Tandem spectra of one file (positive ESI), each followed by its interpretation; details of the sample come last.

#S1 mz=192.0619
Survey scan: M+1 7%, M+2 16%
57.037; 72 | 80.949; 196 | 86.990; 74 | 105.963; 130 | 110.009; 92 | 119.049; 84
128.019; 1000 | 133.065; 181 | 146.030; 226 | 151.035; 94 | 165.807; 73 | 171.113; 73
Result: Unassigned. Retention time: 12.7 min. CE 35.

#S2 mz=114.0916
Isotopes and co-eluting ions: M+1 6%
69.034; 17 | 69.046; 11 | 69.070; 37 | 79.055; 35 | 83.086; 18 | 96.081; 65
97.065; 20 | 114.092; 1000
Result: Ion formula C6H12NO+; adduct and structure open. Retention time: 17.4 min. CE 35.
Annotated peaks: 69.034 C4H5O+ (C2H7N lost) | 69.070 C5H9+ (CH3NO lost) | 79.055 C6H7+ (H2O + NH3 lost) | 96.081 C6H10N+ (H2O lost) | 97.065 C6H9O+ (NH3 lost) | 114.092 C6H12NO+ (precursor)

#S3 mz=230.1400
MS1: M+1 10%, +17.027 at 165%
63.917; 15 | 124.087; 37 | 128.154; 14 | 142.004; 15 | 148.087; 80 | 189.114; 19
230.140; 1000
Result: Likely formula C12H15N5 ([M+H]+, ion C12H16N5+). Retention time: 15.8 min. CE 35.
Ranked candidates for C12H15N5 [M+H]+: Cc1cc(Nc2cc(C)nc(C)n2)nc(C)n1 49% | Cc1cc(Nc2nc(C)cc(C)n2)nc(C)n1 (in silico) 3% | other 48%
Annotated peaks: 124.087 C6H10N3+ (C6H6N2 lost) | 148.087 C8H10N3+ (C4H6N2 lost) | 189.114 C10H13N4+ (C2H3N lost) | 230.140 C12H16N5+ (precursor)

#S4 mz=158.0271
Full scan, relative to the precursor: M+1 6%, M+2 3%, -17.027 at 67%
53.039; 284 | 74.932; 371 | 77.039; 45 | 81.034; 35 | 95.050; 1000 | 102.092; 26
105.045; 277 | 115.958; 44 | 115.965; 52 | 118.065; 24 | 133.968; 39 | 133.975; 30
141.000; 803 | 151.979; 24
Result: Level 2: Benzenesulfonamide | C6H7NO2S | [M+H]+ | N=S(=O)(O)c1ccccc1. Retention time: 15.5 min. CE 35.
Annotated peaks: 53.039 C4H5+ (C2H3NO2S lost) | 77.039 C6H5+ phenyl | 81.034 C5H5O+ (CH3NOS lost) | 95.050 C6H7O+ (HNOS lost) | 141.000 C6H5O2S+ (NH3 lost)

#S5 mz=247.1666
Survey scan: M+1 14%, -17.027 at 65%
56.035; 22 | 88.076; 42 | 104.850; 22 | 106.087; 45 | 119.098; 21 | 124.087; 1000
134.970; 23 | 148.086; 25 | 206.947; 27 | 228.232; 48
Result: Ion formula C12H19N6+; adduct and structure open. Retention time: 12.3 min. CE 35.
Annotated peaks: 124.087 C6H10N3+ (C6H9N3 lost)

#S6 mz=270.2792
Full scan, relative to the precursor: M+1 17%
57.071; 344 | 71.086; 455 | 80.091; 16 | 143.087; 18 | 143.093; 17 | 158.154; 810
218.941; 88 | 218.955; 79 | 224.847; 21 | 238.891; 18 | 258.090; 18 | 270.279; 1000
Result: Likely formula C17H35NO ([M+H]+, ion C17H36NO+). Retention time: 11.7 min. CE 35.
Ranked candidates for C17H35NO [M+H]+: N,N-bis(2-ethylhexyl)formamide, CCCCC(CC)CN(C=O)CC(CC)CCCC 28% | N,N-dioctylformamide, CCCCCCCCN(C=O)CCCCCCCC 6% | N-octylnonanamide, CCCCCCCCNC(=O)CCCCCCCC 4% | other 62%
Annotated peaks: 57.071 C4H9+ | 71.086 C5H11+ (C12H25NO lost) | 158.154 C9H20NO+ (C8H16 lost) | 270.279 C17H36NO+ (precursor)

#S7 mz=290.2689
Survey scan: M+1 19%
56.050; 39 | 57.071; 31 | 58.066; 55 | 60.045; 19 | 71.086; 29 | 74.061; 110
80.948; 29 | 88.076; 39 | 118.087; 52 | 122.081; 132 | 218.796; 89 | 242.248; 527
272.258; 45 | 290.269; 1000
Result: Likely formula C16H35NO3 ([M+H]+, ion C16H36NO3+). Retention time: 9.2 min. CE 35.
Ranked candidates for C16H35NO3 [M+H]+: N,N-bis(2-hydroxyethyl)dodecan-1-amine oxide, CCCCCCCCCCCC[N+]([O-])(CCO)CCO 49% | other 51%
Annotated peaks: 56.050 C3H6N+ | 57.071 C4H9+ | 58.066 C3H8N+ | 71.086 C5H11+ | 74.061 C3H8NO+ | 88.076 C4H10NO+ | 118.087 C5H12NO2+ (C11H24O lost) | 122.081 C4H12NO3+ (C12H24 lost) | 242.248 C15H32NO+ (CH4O2 lost) | 290.269 C16H36NO3+ (precursor)

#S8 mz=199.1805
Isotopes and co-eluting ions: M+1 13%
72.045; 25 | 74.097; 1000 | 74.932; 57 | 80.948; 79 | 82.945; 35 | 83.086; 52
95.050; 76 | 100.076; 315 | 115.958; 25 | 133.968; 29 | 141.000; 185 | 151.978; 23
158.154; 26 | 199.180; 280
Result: Likely formula C11H22N2O ([M+H]+, ion C11H23N2O+). Class: Organic carbonic acids and derivatives. Retention time: 17.4 min. CE 35.
Ranked candidates for C11H22N2O [M+H]+: 3-cyclohexyl-1,1-diethylurea, CCN(CC)C(=O)NC1CCCCC1 20% | other 80%
Annotated peaks: 74.097 C4H12N+ (C7H11NO lost) | 83.086 C6H11+ (C5H12N2O lost) | 95.050 C6H7O+ (C5H16N2 lost) | 100.076 C5H10NO+ (C6H13N lost) | 199.180 C11H23N2O+ (precursor)

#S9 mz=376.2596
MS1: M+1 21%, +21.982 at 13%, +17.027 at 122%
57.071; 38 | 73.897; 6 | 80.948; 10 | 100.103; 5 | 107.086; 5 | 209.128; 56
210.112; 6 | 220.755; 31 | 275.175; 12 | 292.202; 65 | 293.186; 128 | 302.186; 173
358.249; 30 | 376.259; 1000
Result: Ion formula C21H34N3O3+; adduct and structure open. Class: Benzene and substituted derivatives. Retention time: 9.1 min. CE 35.
Annotated peaks: 57.071 C4H9+ | 209.128 C11H17N2O2+ (C10H17NO lost) | 275.175 C16H23N2O2+ (C5H11NO lost) | 292.202 C16H26N3O2+ (C5H8O lost) | 293.186 C16H25N2O3+ (C5H9N lost) | 302.186 C17H24N3O2+ (C4H10O lost) | 358.249 C21H32N3O2+ (H2O lost) | 376.259 C21H34N3O3+ (precursor)

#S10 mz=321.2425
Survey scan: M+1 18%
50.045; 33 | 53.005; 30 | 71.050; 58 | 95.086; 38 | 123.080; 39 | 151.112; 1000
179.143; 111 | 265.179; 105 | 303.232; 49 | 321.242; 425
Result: Ion formula C20H33O3+; adduct and structure open. Retention time: 10.5 min. CE 35.
Annotated peaks: 71.050 C4H7O+ | 151.112 C10H15O+ (C10H18O2 lost) | 179.143 C12H19O+ (C8H14O2 lost) | 303.232 C20H31O2+ (H2O lost) | 321.242 C20H33O3+ (precursor)

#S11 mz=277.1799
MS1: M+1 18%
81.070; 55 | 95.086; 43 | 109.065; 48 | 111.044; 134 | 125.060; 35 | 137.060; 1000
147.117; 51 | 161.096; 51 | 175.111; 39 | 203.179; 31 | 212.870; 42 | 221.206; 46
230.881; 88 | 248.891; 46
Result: Ion formula C17H25O3+; adduct and structure open. Retention time: 8.9 min. CE 35.
Annotated peaks: 81.070 C6H9+ (C11H16O3 lost) | 95.086 C7H11+ (C10H14O3 lost) | 109.065 C7H9O+ (C10H16O2 lost) | 111.044 C6H7O2+ (C11H18O lost) | 137.060 C8H9O2+ (C9H16O lost) | 147.117 C11H15+ (C6H10O3 lost) | 161.096 C11H13O+ (C6H12O2 lost)

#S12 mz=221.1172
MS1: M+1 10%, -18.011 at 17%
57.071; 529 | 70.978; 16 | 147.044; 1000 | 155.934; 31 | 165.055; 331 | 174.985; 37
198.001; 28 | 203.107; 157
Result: Ion formula C13H17O3+; adduct and structure open. Retention time: 10.2 min. CE 35.
Annotated peaks: 57.071 C4H9+ (C9H8O3 lost) | 147.044 C9H7O2+ (C4H10O lost) | 165.055 C9H9O3+ (C4H8 lost) | 203.107 C13H15O2+ (H2O lost)

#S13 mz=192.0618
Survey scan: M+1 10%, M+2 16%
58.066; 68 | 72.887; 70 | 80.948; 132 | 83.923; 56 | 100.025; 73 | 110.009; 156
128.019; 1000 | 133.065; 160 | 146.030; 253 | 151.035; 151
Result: No annotation. Retention time: 15.2 min. CE 35.

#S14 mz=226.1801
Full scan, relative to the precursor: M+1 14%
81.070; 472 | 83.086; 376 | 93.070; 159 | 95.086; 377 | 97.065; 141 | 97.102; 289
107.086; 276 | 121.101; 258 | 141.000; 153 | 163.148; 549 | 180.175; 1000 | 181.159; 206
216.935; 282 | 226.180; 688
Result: Ion formula C13H24NO2+; adduct and structure open. Retention time: 7.9 min. CE 35.
Annotated peaks: 81.070 C6H9+ (C7H15NO2 lost) | 83.086 C6H11+ (C7H13NO2 lost) | 93.070 C7H9+ (C6H15NO2 lost) | 95.086 C7H11+ (C6H13NO2 lost) | 97.065 C6H9O+ (C7H15NO lost) | 97.102 C7H13+ (C6H11NO2 lost) | 107.086 C8H11+ (C5H13NO2 lost) | 121.101 C9H13+ (C4H11NO2 lost) | 163.148 C12H19+ (CH5NO2 lost) | 180.175 C12H22N+ (CH2O2 lost) | 181.159 C12H21O+ (CH3NO lost) | 226.180 C13H24NO2+ (precursor)

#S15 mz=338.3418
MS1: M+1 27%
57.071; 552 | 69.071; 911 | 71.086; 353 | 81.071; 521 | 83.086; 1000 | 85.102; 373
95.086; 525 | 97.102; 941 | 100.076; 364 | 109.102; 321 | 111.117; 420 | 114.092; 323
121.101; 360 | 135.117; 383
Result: Lipid FA 22:1 amide (C22H43NO, [M+H]+), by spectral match. Double-bond position and branching are not determined. Compound class: fatty acid amide. Retention time: 13.1 min. CE 35.
Annotated peaks: 57.071 C4H9+ | 69.071 C5H9+ | 71.086 C5H11+ | 81.071 C6H9+ | 83.086 C6H11+ | 85.102 C6H13+ | 95.086 C7H11+ | 97.102 C7H13+ | 100.076 C5H10NO+ | 109.102 C8H13+ | 111.117 C8H15+ | 114.092 C6H12NO+ | 121.101 C9H13+ | 135.117 C10H15+

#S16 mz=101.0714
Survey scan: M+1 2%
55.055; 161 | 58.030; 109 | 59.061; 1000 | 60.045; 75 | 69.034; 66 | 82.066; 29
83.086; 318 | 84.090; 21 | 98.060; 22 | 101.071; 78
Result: Likely formula C4H8N2O ([M+H]+, ion C4H9N2O+). Retention time: 15.0 min. CE 35.
Ranked candidates for C4H8N2O [M+H]+: CC(=O)N(C)C=N (in silico) 20% | other 80%
Annotated peaks: 58.030 C2H4NO+ (C2H5N lost) | 59.061 C2H7N2+ (C2H2O lost) | 60.045 C2H6NO+ (C2H3N lost) | 101.071 C4H9N2O+ (precursor)

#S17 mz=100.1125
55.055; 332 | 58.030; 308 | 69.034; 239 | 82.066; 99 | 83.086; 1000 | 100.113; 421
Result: [M+H]+ of Cyclohexylamine (C6H13N); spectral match. NC1CCCCC1 Regioisomers cannot be ruled out by MS2. Compound class: Organic nitrogen compounds / Organonitrogen compounds. Retention time: 15.9 min. CE 35.
Annotated peaks: 55.055 C4H7+ (C2H7N lost) | 83.086 C6H11+ (NH3 lost) | 100.113 C6H14N+ (precursor)

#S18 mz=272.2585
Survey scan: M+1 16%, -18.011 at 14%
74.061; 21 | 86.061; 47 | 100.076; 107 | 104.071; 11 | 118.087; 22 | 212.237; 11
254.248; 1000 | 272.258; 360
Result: Likely formula C16H33NO2 ([M+H]+, ion C16H34NO2+). Retention time: 9.3 min. CE 35.
Ranked candidates for C16H33NO2 [M+H]+: CCCCCCCCCCCCN1CCOC(O)C1 (in silico) 11% | other 89%
Annotated peaks: 86.061 C4H8NO+ (C12H26O lost) | 100.076 C5H10NO+ (C11H24O lost) | 254.248 C16H32NO+ (H2O lost) | 272.258 C16H34NO2+ (precursor)

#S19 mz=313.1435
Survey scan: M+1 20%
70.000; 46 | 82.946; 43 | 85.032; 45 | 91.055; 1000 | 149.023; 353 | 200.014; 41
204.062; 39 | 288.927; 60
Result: [M+H]+ of C19H20O4: Benzyl butyl phthalate, CCCCOC(=O)c1ccccc1C(=O)OCc1ccccc1, or an isomer much like it. Class: Benzene and substituted derivatives. Retention time: 10.9 min. CE 35.
Ranked candidates for C19H20O4 [M+H]+: Benzyl butyl phthalate, CCCCOC(=O)c1ccccc1C(=O)OCc1ccccc1 94% | other 6%
Annotated peaks: 91.055 C7H7+ | 149.023 C8H5O3+ (C11H16O lost)

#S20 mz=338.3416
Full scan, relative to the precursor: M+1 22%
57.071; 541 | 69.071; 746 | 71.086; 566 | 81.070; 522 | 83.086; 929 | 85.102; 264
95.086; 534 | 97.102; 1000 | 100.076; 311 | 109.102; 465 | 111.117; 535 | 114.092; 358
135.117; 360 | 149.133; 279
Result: [M+H]+ of FA 22:1 amide, C22H43NO; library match, given at the level the spectrum supports. Double-bond position and branching are not determined. Retention time: 12.7 min. CE 35.
Annotated peaks: 57.071 C4H9+ | 69.071 C5H9+ | 71.086 C5H11+ | 81.070 C6H9+ | 83.086 C6H11+ | 85.102 C6H13+ | 95.086 C7H11+ | 97.102 C7H13+ | 100.076 C5H10NO+ | 109.102 C8H13+ | 111.117 C8H15+ | 114.092 C6H12NO+ | 135.117 C10H15+ | 149.133 C11H17+ (C11H27NO lost)

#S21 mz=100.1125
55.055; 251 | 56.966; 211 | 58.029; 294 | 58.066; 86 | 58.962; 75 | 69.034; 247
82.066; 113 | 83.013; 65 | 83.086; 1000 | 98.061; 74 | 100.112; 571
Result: C6H13N, seen as [M+H]+. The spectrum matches Cyclohexylamine, NC1CCCCC1 (MSI level 2). Compound class: Organic nitrogen compounds / Organonitrogen compounds. Retention time: 9.5 min. CE 35.
Annotated peaks: 55.055 C4H7+ (C2H7N lost) | 83.086 C6H11+ (NH3 lost) | 100.112 C6H14N+ (precursor)

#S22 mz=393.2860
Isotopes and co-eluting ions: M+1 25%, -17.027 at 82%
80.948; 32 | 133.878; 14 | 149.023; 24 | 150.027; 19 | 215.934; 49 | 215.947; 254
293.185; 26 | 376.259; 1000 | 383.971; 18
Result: Ion formula C21H37N4O3+; adduct and structure open. This ion alone may not settle the call. Retention time: 9.1 min. CE 35.
Annotated peaks: 376.259 C21H34N3O3+ (NH3 lost)

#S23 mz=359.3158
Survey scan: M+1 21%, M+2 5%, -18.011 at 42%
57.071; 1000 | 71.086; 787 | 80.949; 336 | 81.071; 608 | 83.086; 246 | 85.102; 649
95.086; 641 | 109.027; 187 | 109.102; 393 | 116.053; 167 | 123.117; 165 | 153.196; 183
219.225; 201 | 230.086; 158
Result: [M+H]+ of MG 18:0, C21H42O4. Retention time: 12.1 min. CE 35.
Annotated peaks: 57.071 C4H9+ | 71.086 C5H11+ | 81.071 C6H9+ | 83.086 C6H11+ | 85.102 C6H13+ | 95.086 C7H11+ | 109.102 C8H13+ | 123.117 C9H15+

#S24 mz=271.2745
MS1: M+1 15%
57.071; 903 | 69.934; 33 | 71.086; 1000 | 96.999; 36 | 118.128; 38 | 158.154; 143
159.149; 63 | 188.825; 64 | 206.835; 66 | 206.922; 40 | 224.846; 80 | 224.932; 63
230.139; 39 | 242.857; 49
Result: Likely formula C16H34N2O ([M+H]+, ion C16H35N2O+). Class: Organonitrogen compounds. Retention time: 12.3 min. CE 35.
Ranked candidates for C16H34N2O [M+H]+: N,N-dioctylnitrous amide, CCCCCCCCN(CCCCCCCC)N=O 39% | N,N-bis(2-ethylhexyl)nitrous amide, CCCCC(CC)CN(CC(CC)CCCC)N=O 11% | other 50%
Annotated peaks: 57.071 C4H9+ | 71.086 C5H11+ | 158.154 C9H20NO+ (C7H15N lost) | 159.149 C8H19N2O+ (C8H16 lost)

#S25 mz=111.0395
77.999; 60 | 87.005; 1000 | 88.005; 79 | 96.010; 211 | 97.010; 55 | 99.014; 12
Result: No annotation. Retention time: 12.1 min. CE 35.

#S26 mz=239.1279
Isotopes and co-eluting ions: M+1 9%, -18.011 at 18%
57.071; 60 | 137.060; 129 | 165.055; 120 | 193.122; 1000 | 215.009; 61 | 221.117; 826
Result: Likely formula C13H18O4 ([M+H]+, ion C13H19O4+). Retention time: 9.5 min. CE 35.
Annotated peaks: 57.071 C4H9+ (C9H10O4 lost) | 137.060 C8H9O2+ (C5H10O2 lost) | 165.055 C9H9O3+ (C4H10O lost) | 193.122 C12H17O2+ (CH2O2 lost) | 221.117 C13H17O3+ (H2O lost)

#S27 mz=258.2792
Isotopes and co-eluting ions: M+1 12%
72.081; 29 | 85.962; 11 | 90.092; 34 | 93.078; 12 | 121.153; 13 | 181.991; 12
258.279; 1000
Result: Ion formula C16H36NO+; adduct and structure open. Retention time: 9.6 min. CE 35.
Annotated peaks: 72.081 C4H10N+ (C12H26O lost) | 90.092 C4H12NO+ (C12H24 lost) | 258.279 C16H36NO+ (precursor)

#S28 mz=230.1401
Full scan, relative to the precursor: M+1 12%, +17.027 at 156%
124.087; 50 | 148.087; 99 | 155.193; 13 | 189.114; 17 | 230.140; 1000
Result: Ion formula C12H16N5+; adduct and structure open. Retention time: 16.1 min. CE 35.
Annotated peaks: 124.087 C6H10N3+ (C6H6N2 lost) | 148.087 C8H10N3+ (C4H6N2 lost) | 189.114 C10H13N4+ (C2H3N lost) | 230.140 C12H16N5+ (precursor)

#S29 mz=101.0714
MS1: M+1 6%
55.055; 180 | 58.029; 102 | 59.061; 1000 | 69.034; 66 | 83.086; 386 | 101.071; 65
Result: Likely formula C4H8N2O ([M+H]+, ion C4H9N2O+). Class: Carboxylic acids and derivatives. Retention time: 12.4 min. CE 35.
Ranked candidates for C4H8N2O [M+H]+: CC(=O)N(C)C=N (in silico) 20% | other 80%
Annotated peaks: 58.029 C2H4NO+ (C2H5N lost) | 59.061 C2H7N2+ (C2H2O lost) | 101.071 C4H9N2O+ (precursor)

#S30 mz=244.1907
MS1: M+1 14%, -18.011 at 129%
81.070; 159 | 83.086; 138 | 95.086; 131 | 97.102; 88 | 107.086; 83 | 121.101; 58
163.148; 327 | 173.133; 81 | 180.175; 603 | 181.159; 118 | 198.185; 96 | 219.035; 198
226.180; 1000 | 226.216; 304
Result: Likely formula C13H25NO3 ([M+H]+, ion C13H26NO3+). Class: Fatty Acyls. Retention time: 7.9 min. CE 35.
Ranked candidates for C13H25NO3 [M+H]+: 13-amino-13-oxotridecanoic acid, NC(=O)CCCCCCCCCCCC(=O)O (in silico) 21% | other 79%
Annotated peaks: 81.070 C6H9+ (C7H17NO3 lost) | 83.086 C6H11+ (C7H15NO3 lost) | 95.086 C7H11+ (C6H15NO3 lost) | 97.102 C7H13+ (C6H13NO3 lost) | 107.086 C8H11+ (C5H15NO3 lost) | 121.101 C9H13+ (C4H13NO3 lost) | 163.148 C12H19+ (CH7NO3 lost) | 173.133 C13H17+ (H9NO3 lost) | 180.175 C12H22N+ (CH2O2 + H2O lost) | 181.159 C12H21O+ (CH5NO2 lost) | 198.185 C12H24NO+ (CH2O2 lost) | 226.180 C13H24NO2+ (H2O lost)

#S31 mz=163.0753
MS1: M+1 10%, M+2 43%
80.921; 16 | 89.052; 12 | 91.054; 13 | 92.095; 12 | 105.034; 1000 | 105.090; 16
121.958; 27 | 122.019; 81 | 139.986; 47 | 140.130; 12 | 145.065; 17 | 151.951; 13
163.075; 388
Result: Ion formula C10H11O2+; adduct and structure open. Retention time: 10.6 min. CE 35.
Ranked candidates for C10H10O2 [M+H]+: Allyl benzoate, C=CCOC(=O)c1ccccc1 48% | Benzoylacetone, CC(=O)CC(=O)c1ccccc1 17% | other 35%
Annotated peaks: 105.034 C7H5O+ (C3H6O lost) | 163.075 C10H11O2+ (precursor)

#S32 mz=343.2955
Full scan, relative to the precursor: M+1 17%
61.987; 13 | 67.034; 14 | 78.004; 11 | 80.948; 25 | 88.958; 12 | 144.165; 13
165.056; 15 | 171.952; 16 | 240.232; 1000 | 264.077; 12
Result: Ion formula C19H39N2O3+; adduct and structure open. Retention time: 8.7 min. CE 35.
Annotated peaks: 240.232 C15H30NO+ (C4H9NO2 lost)

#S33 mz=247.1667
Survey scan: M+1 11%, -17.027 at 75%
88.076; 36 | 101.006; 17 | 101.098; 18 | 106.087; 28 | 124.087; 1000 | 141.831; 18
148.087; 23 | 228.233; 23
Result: Ion formula C12H19N6+; adduct and structure open. Retention time: 12.9 min. CE 35.
Annotated peaks: 124.087 C6H10N3+ (C6H9N3 lost)

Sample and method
Mass spectrometer: Thermo Q Exactive HF hybrid Orbitrap
Run type: pooled QC
Sample metadata: material: Phytoplankton
Data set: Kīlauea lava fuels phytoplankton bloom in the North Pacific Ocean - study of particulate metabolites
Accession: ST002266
